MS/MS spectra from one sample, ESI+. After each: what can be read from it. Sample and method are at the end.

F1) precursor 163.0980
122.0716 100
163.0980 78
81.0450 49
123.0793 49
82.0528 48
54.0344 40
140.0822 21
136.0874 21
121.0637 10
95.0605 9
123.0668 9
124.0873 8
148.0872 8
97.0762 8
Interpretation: Ion formula C8H11N4+; adduct and structure open. Estimated probability 1.00. tR 475 s.
Peak assignments: 54.0344 C3H4N+ | 81.0450 C4H5N2+ loss of C4H6N2 | 95.0605 C5H7N2+ loss of C3H4N2 | 97.0762 C5H9N2+ loss of C3H2N2 | 121.0637 C6H7N3+• | 122.0716 C6H8N3+ loss of C2H3N | 123.0668 C5H7N4+ loss of C3H4 | 123.0793 C6H9N3+• | 124.0873 C6H10N3+ loss of C2HN | 136.0874 C7H10N3+ loss of HCN | 163.0980 C8H11N4+ precursor

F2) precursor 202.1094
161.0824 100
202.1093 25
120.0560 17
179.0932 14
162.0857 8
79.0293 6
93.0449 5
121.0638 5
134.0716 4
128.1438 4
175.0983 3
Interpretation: Ion formula C10H12N5+; adduct and structure open. Estimated probability 0.99. tR 478 s.
Peak assignments: 79.0293 C4H3N2+ | 93.0449 C5H5N2+ | 120.0560 C6H6N3+ loss of C4H6N2 | 134.0716 C7H8N3+ loss of C3H4N2 | 161.0824 C8H9N4+ loss of C2H3N | 202.1093 C10H12N5+ precursor

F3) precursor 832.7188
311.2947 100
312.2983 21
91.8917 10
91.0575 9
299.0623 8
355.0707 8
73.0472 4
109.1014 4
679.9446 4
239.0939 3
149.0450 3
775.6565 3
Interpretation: Unassigned. tR 478 s.

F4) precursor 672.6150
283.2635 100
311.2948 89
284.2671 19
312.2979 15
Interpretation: Likely formula C40H78O6 ([M+NH4]+, ion C40H82NO6+). Estimated probability 0.97. tR 479 s.
Peak assignments: 283.2635 C18H35O2+ | 311.2948 C20H39O2+
Candidates for C40H78O6 [M+NH4]+, with the chance of each: 0.45 2-[2-(2-hexadecanoyloxyethoxy)ethoxy]ethyl octadecanoate, CCCCCCCCCCCCCCCCCC(=O)OCCOCCOCCOC(=O)CCCCCCCCCCCCCCC | 0.04 CC(C)CCCCCCCCCCCCCCC(=O)OCCOCCOCCOC(=O)CCCCCCCCCCCCC(C)C (in silico) | 0.51 not listed

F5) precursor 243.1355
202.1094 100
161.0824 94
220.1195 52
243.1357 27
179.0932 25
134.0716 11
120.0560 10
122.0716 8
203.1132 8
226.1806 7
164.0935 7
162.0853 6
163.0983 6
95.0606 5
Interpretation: Ion formula C12H15N6+; adduct and structure open. This ion alone may not settle the call. Estimated probability 0.97. tR 479 s.
Peak assignments: 95.0606 C5H7N2+ | 120.0560 C6H6N3+ | 122.0716 C6H8N3+ | 134.0716 C7H8N3+ | 161.0824 C8H9N4+ loss of C4H6N2 | 163.0983 C8H11N4+ loss of C4H4N2 | 164.0935 C7H10N5+ loss of C5H5N | 202.1094 C10H12N5+ loss of C2H3N | 243.1357 C12H15N6+ precursor

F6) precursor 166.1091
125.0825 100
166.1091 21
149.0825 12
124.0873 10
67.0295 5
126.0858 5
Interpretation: Ion formula C7H12N5+; adduct and structure open. Estimated probability 1.00. tR 480 s.
Peak assignments: 67.0295 C3H3N2+ loss of C4H9N3 | 124.0873 C6H10N3+ loss of CH2N2 | 125.0825 C5H9N4+ loss of C2H3N | 149.0825 C7H9N4+ loss of NH3 | 166.1091 C7H12N5+ precursor

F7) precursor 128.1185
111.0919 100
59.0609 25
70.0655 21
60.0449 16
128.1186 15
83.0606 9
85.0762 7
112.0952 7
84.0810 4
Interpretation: Ion formula C6H14N3+; adduct and structure open. Estimated probability 1.00. tR 480 s.
Peak assignments: 59.0609 C2H7N2+ loss of C4H7N | 70.0655 C4H8N+ loss of C2H6N2 | 83.0606 C4H7N2+ loss of C2H7N | 85.0762 C4H9N2+ loss of C2H5N | 111.0919 C6H11N2+ loss of NH3 | 128.1186 C6H14N3+ precursor
Candidates for C6H13N3 [M+H]+, with the chance of each: 0.10 2-(2-methyl-4,5-dihydroimidazol-1-yl)ethanamine, CC1=NCCN1CCN | 0.90 not listed

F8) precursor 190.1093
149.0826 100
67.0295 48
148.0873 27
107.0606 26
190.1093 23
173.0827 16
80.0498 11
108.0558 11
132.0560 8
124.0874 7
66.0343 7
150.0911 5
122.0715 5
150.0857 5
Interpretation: Ion formula C9H12N5+; adduct and structure open. Estimated probability 0.99. tR 481 s.
Peak assignments: 66.0343 C4H4N+ | 67.0295 C3H3N2+ | 80.0498 C5H6N+ | 107.0606 C6H7N2+ loss of C3H5N3 | 108.0558 C5H6N3+ loss of C4H6N2 | 122.0715 C6H8N3+ loss of C3H4N2 | 124.0874 C6H10N3+ loss of C3H2N2 | 132.0560 C7H6N3+ loss of C2H6N2 | 148.0873 C8H10N3+ loss of CH2N2 | 149.0826 C7H9N4+ loss of C2H3N | 173.0827 C9H9N4+ loss of NH3 | 190.1093 C9H12N5+ precursor

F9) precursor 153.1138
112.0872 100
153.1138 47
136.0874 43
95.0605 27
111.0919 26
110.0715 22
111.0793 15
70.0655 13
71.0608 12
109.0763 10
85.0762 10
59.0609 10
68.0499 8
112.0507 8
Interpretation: Ion formula C7H13N4+; adduct and structure open. Estimated probability 1.00. tR 481 s.
Peak assignments: 59.0609 C2H7N2+ loss of C5H6N2 | 68.0499 C4H6N+ loss of C3H7N3 | 70.0655 C4H8N+ loss of C3H5N3 | 71.0608 C3H7N2+ loss of C4H6N2 | 85.0762 C4H9N2+ loss of C3H4N2 | 95.0605 C5H7N2+ loss of C2H6N2 | 109.0763 C6H9N2+ loss of CH4N2 | 110.0715 C5H8N3+ loss of C2H5N | 111.0919 C6H11N2+ loss of CH2N2 | 112.0872 C5H10N3+ loss of C2H3N | 136.0874 C7H10N3+ loss of NH3 | 153.1138 C7H13N4+ precursor

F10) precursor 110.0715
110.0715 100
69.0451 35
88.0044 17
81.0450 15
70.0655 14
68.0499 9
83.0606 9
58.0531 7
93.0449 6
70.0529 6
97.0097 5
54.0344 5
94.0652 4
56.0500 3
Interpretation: Ion formula C5H8N3+; adduct and structure open. Estimated probability 1.00. tR 485 s.
Peak assignments: 54.0344 C3H4N+ loss of C2H4N2 | 56.0500 C3H6N+ loss of C2H2N2 | 68.0499 C4H6N+ loss of CH2N2 | 69.0451 C3H5N2+ loss of C2H3N | 70.0655 C4H8N+ loss of CN2 | 81.0450 C4H5N2+ loss of CH3N | 83.0606 C4H7N2+ loss of HCN | 93.0449 C5H5N2+ loss of NH3 | 110.0715 C5H8N3+ precursor

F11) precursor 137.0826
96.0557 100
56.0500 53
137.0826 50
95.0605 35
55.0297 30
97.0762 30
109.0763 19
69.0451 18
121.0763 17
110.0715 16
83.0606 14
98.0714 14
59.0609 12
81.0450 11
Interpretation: Ion formula C6H9N4+; adduct and structure open. Estimated probability 0.96. tR 486 s.
Peak assignments: 55.0297 C2H3N2+ loss of C4H6N2 | 56.0500 C3H6N+ loss of C3H3N3 | 59.0609 C2H7N2+ loss of C4H2N2 | 69.0451 C3H5N2+ loss of C3H4N2 | 81.0450 C4H5N2+ loss of C2H4N2 | 83.0606 C4H7N2+ loss of C2H2N2 | 95.0605 C5H7N2+ loss of CH2N2 | 96.0557 C4H6N3+ loss of C2H3N | 97.0762 C5H9N2+ loss of CN2 | 98.0714 C4H8N3+ loss of C2HN | 110.0715 C5H8N3+ loss of HCN | 137.0826 C6H9N4+ precursor

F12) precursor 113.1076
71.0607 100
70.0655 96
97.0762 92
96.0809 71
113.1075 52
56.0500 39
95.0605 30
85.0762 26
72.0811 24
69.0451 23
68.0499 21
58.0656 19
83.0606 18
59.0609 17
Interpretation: Likely formula C6H12N2 ([M+H]+, ion C6H13N2+). Estimated probability 0.95. tR 490 s.
Peak assignments: 56.0500 C3H6N+ loss of C3H7N | 58.0656 C3H8N+ loss of C3H5N | 59.0609 C2H7N2+ loss of C4H6 | 68.0499 C4H6N+ loss of C2H7N | 69.0451 C3H5N2+ loss of C3H8 | 70.0655 C4H8N+ loss of C2H5N | 71.0607 C3H7N2+ loss of C3H6 | 72.0811 C4H10N+ loss of C2H3N | 83.0606 C4H7N2+ loss of C2H6 | 85.0762 C4H9N2+ loss of C2H4 | 96.0809 C6H10N+ loss of NH3 | 97.0762 C5H9N2+ loss of CH4 | 113.1075 C6H13N2+ precursor

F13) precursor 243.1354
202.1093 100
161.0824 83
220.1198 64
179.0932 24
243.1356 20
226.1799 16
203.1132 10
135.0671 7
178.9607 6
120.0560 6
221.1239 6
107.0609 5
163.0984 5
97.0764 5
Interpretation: Ion formula C12H15N6+; adduct and structure open. This ion alone may not settle the call. Estimated probability 0.97. tR 490 s.
Peak assignments: 97.0764 C5H9N2+ | 107.0609 C6H7N2+ | 120.0560 C6H6N3+ | 135.0671 C6H7N4+ | 161.0824 C8H9N4+ loss of C4H6N2 | 163.0984 C8H11N4+ loss of C4H4N2 | 202.1093 C10H12N5+ loss of C2H3N | 243.1356 C12H15N6+ precursor

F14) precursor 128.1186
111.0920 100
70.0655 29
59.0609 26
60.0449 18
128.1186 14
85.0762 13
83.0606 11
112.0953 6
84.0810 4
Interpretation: Ion formula C6H14N3+; adduct and structure open. Estimated probability 1.00. tR 490 s.
Peak assignments: 59.0609 C2H7N2+ loss of C4H7N | 70.0655 C4H8N+ loss of C2H6N2 | 83.0606 C4H7N2+ loss of C2H7N | 85.0762 C4H9N2+ loss of C2H5N | 111.0920 C6H11N2+ loss of NH3 | 128.1186 C6H14N3+ precursor
Candidates for C6H13N3 [M+H]+, with the chance of each: 0.10 2-(2-methyl-4,5-dihydroimidazol-1-yl)ethanamine, CC1=NCCN1CCN | 0.90 not listed

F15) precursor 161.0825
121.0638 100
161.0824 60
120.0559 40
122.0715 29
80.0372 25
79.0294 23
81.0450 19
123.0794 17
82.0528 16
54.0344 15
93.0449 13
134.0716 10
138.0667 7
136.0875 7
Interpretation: Ion formula C8H9N4+; adduct and structure open. Estimated probability 1.00. tR 491 s.
Peak assignments: 54.0344 C3H4N+ | 79.0294 C4H3N2+ loss of C4H6N2 | 80.0372 C4H4N2+• | 81.0450 C4H5N2+ loss of C4H4N2 | 93.0449 C5H5N2+ loss of C3H4N2 | 120.0559 C6H6N3+ loss of C2H3N | 121.0638 C6H7N3+• | 122.0715 C6H8N3+ loss of C2HN | 134.0716 C7H8N3+ loss of HCN | 161.0824 C8H9N4+ precursor

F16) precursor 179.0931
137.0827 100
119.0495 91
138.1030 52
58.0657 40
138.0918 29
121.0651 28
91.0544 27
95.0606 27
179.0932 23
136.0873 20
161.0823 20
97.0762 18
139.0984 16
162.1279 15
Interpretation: Ion formula C8H11N4O+; adduct and structure open. Estimated probability 0.99. tR 494 s.
Peak assignments: 58.0657 C3H8N+ | 95.0606 C5H7N2+ loss of C3H4N2O | 97.0762 C5H9N2+ loss of C3H2N2O | 136.0873 C7H10N3+ loss of HNCO | 137.0827 C6H9N4+ loss of C2H2O | 161.0823 C8H9N4+ loss of H2O | 179.0932 C8H11N4O+ precursor

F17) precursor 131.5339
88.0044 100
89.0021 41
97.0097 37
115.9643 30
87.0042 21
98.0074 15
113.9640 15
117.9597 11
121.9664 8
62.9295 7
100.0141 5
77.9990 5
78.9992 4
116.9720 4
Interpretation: No annotation. tR 503 s.

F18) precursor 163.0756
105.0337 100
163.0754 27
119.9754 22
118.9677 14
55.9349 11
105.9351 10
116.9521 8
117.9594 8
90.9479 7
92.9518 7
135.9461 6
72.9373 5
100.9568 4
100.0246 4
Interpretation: Ion formula C10H11O2+; adduct and structure open. Estimated probability 0.97. tR 525 s.
Peak assignments: 105.0337 C7H5O+ loss of C3H6O | 163.0754 C10H11O2+ precursor
Candidates for C10H10O2 [M+H]+, with the chance of each: 0.39 Benzoylacetone, CC(=O)CC(=O)c1ccccc1 | 0.18 Allyl benzoate, C=CCOC(=O)c1ccccc1 | 0.43 not listed

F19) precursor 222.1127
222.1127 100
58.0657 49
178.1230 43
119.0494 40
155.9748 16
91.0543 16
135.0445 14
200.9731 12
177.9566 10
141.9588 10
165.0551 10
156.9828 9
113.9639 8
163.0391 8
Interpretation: Ion formula C12H16NO3+; adduct and structure open. Estimated probability 1.00. tR 539 s.
Peak assignments: 58.0657 C3H8N+ | 91.0543 C7H7+ | 119.0494 C8H7O+ | 135.0445 C8H7O2+ loss of C4H9NO | 163.0391 C9H7O3+ loss of C3H9N | 165.0551 C9H9O3+ loss of C3H7N | 178.1230 C11H16NO+ loss of CO2 | 222.1127 C12H16NO3+ precursor

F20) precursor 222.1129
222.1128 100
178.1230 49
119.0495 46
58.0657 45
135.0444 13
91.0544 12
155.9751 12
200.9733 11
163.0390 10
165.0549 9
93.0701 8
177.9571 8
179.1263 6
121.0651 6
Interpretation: Ion formula C12H16NO3+; adduct and structure open. Estimated probability 1.00. tR 549 s.
Peak assignments: 58.0657 C3H8N+ | 91.0544 C7H7+ | 93.0701 C7H9+ | 119.0495 C8H7O+ | 121.0651 C8H9O+ | 135.0444 C8H7O2+ loss of C4H9NO | 163.0390 C9H7O3+ loss of C3H9N | 165.0549 C9H9O3+ loss of C3H7N | 178.1230 C11H16NO+ loss of CO2 | 222.1128 C12H16NO3+ precursor

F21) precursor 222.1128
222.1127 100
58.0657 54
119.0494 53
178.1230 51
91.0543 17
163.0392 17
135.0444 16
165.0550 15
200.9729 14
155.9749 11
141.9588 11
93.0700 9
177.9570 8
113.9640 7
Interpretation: Ion formula C12H16NO3+; adduct and structure open. Estimated probability 1.00. tR 560 s.
Peak assignments: 58.0657 C3H8N+ | 91.0543 C7H7+ | 93.0700 C7H9+ | 119.0494 C8H7O+ | 135.0444 C8H7O2+ loss of C4H9NO | 163.0392 C9H7O3+ loss of C3H9N | 165.0550 C9H9O3+ loss of C3H7N | 178.1230 C11H16NO+ loss of CO2 | 222.1127 C12H16NO3+ precursor

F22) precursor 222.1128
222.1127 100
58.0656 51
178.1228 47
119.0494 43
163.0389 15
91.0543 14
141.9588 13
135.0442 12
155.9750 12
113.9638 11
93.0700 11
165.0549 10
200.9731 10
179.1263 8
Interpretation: Ion formula C12H16NO3+; adduct and structure open. Estimated probability 1.00. tR 570 s.
Peak assignments: 58.0656 C3H8N+ | 91.0543 C7H7+ | 93.0700 C7H9+ | 119.0494 C8H7O+ | 135.0442 C8H7O2+ loss of C4H9NO | 163.0389 C9H7O3+ loss of C3H9N | 165.0549 C9H9O3+ loss of C3H7N | 178.1228 C11H16NO+ loss of CO2 | 222.1127 C12H16NO3+ precursor

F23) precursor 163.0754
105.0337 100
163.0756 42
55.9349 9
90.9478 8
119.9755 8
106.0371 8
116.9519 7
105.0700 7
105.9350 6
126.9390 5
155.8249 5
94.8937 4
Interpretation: Ion formula C10H11O2+; adduct and structure open. Possibly formed in the source. Estimated probability 0.97. tR 577 s.
Peak assignments: 105.0337 C7H5O+ loss of C3H6O | 105.0700 C8H9+ loss of C2H2O2 | 163.0756 C10H11O2+ precursor

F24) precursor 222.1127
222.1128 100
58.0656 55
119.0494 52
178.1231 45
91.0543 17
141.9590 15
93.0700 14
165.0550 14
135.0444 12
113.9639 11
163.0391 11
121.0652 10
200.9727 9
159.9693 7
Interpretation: Ion formula C12H16NO3+; adduct and structure open. Estimated probability 1.00. tR 580 s.
Peak assignments: 58.0656 C3H8N+ | 91.0543 C7H7+ | 93.0700 C7H9+ | 119.0494 C8H7O+ | 121.0652 C8H9O+ | 135.0444 C8H7O2+ loss of C4H9NO | 163.0391 C9H7O3+ loss of C3H9N | 165.0550 C9H9O3+ loss of C3H7N | 178.1231 C11H16NO+ loss of CO2 | 222.1128 C12H16NO3+ precursor

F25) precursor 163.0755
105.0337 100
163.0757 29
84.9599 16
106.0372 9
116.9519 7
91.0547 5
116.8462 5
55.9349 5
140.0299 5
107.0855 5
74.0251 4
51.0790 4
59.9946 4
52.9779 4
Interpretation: Likely formula C10H10O2 ([M+H]+, ion C10H11O2+). Estimated probability 0.91. tR 587 s.
Peak assignments: 91.0547 C7H7+ loss of C3H4O2 | 105.0337 C7H5O+ loss of C3H6O | 107.0855 C8H11+ loss of C2O2 | 163.0757 C10H11O2+ precursor
Candidates for C10H10O2 [M+H]+, with the chance of each: 0.34 Benzoylacetone, CC(=O)CC(=O)c1ccccc1 | 0.12 Allyl benzoate, C=CCOC(=O)c1ccccc1 | 0.11 1-hexa-1,3,5-triynoxybutan-2-ol, C#CC#CC#COCC(O)CC | 0.43 not listed

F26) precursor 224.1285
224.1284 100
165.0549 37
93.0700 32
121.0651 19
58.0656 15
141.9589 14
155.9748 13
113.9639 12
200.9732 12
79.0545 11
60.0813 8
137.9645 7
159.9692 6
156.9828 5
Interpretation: Ion formula C12H18NO3+; adduct and structure open. Estimated probability 1.00. tR 591 s.
Peak assignments: 58.0656 C3H8N+ | 60.0813 C3H10N+ | 79.0545 C6H7+ | 93.0700 C7H9+ | 121.0651 C8H9O+ | 165.0549 C9H9O3+ loss of C3H9N | 224.1284 C12H18NO3+ precursor

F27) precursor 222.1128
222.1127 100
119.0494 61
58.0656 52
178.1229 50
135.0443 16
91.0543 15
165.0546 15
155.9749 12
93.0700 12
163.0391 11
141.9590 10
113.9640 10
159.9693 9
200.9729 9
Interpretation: Ion formula C12H16NO3+; adduct and structure open. Estimated probability 1.00. tR 591 s.
Peak assignments: 58.0656 C3H8N+ | 91.0543 C7H7+ | 93.0700 C7H9+ | 119.0494 C8H7O+ | 135.0443 C8H7O2+ loss of C4H9NO | 163.0391 C9H7O3+ loss of C3H9N | 165.0546 C9H9O3+ loss of C3H7N | 178.1229 C11H16NO+ loss of CO2 | 222.1127 C12H16NO3+ precursor

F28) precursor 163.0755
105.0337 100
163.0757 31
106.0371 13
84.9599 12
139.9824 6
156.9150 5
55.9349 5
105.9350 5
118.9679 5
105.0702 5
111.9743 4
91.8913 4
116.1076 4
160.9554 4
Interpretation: Ion formula C10H11O2+; adduct and structure open. Possibly formed in the source. Estimated probability 0.92. tR 597 s.
Peak assignments: 105.0337 C7H5O+ loss of C3H6O | 105.0702 C8H9+ loss of C2H2O2 | 163.0757 C10H11O2+ precursor

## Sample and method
MS platform: Q Exactive
Run type: blank
Study: U19 T1000 Serum Untargeted Metabolomics
Keywords: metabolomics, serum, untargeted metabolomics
